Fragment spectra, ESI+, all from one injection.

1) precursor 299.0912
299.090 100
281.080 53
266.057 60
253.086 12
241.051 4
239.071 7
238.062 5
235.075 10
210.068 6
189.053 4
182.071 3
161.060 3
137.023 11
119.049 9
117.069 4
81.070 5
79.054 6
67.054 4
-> Ion C17H15O5+, likely [M+H]+ of C17H14O5; structure open. (p = 0.81). RT 4.3 min.
Peak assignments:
- 67.054 C5H7+
- 79.054 C6H7+
- 81.070 C6H9+
- 117.069 C9H9+
- 119.049 C8H7O+
- 137.023 C7H5O3+
- 161.060 C10H9O2+
- 235.075 C16H11O2+ loss of CH2O2 + H2O
- 239.071 C15H11O3+ loss of C2H4O2
- 253.086 C16H13O3+ loss of CH2O2
- 266.057 C16H10O4+•
- 281.080 C17H13O4+ loss of H2O
- 299.090 precursor

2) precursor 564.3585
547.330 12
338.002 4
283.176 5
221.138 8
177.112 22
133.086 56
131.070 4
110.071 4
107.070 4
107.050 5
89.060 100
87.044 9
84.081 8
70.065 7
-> Ion formula C24H54NO13+; adduct and structure open. Likely class: Organooxygen compounds. (p = 1.00). RT 4.3 min.
Peak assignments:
- 87.044 C4H7O2+
- 89.060 C4H9O2+
- 107.050 C7H7O+
- 131.070 C6H11O3+
- 133.086 C6H13O3+
- 177.112 C8H17O4+
- 221.138 C10H21O5+
- 283.176 C12H27O7+
- 547.330 C24H51O13+ loss of NH3

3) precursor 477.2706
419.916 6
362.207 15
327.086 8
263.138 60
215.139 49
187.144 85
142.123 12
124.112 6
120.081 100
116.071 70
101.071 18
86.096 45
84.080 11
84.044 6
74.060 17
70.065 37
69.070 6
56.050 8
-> Ion C24H37N4O6+, likely [M+H]+ of C24H36N4O6; structure open. (p = 1.00). RT 4.3 min.
Peak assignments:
- 56.050 C3H6N+
- 69.070 C5H9+
- 70.065 C4H8N+
- 74.060 C3H8NO+
- 84.044 C4H6NO+
- 84.080 C5H10N+
- 86.096 C5H12N+
- 101.071 C4H9N2O+
- 116.071 C5H10NO2+
- 120.081 C8H10N+
- 124.112 C8H14N+
- 142.123 C8H16NO+
- 187.144 C9H19N2O2+
- 215.139 C10H19N2O3+
- 263.138 C14H19N2O3+
- 362.207 C19H28N3O4+
Ranked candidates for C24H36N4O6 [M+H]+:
- CCC(C)C(NC(=O)C(N)C(C)O)C(=O)NC(Cc1ccccc1)C(=O)N1CCCC1C(=O)O (in silico), p=0.19
- CC(C)CC(NC(=O)C(N)C(C)O)C(=O)NC(Cc1ccccc1)C(=O)N1CCCC1C(=O)O (in silico), p=0.03
- none of these, p=0.78

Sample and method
Source: Mus musculus
Mass spectrometer: Q Exactive
Preparation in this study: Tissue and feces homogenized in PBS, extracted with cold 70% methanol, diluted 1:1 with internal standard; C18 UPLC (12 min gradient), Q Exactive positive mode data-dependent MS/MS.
Genotype: heterozygous Baat knockout
Extract: 70% methanol
Material: feces
Dataset: BAAT knockout mouse metabolome
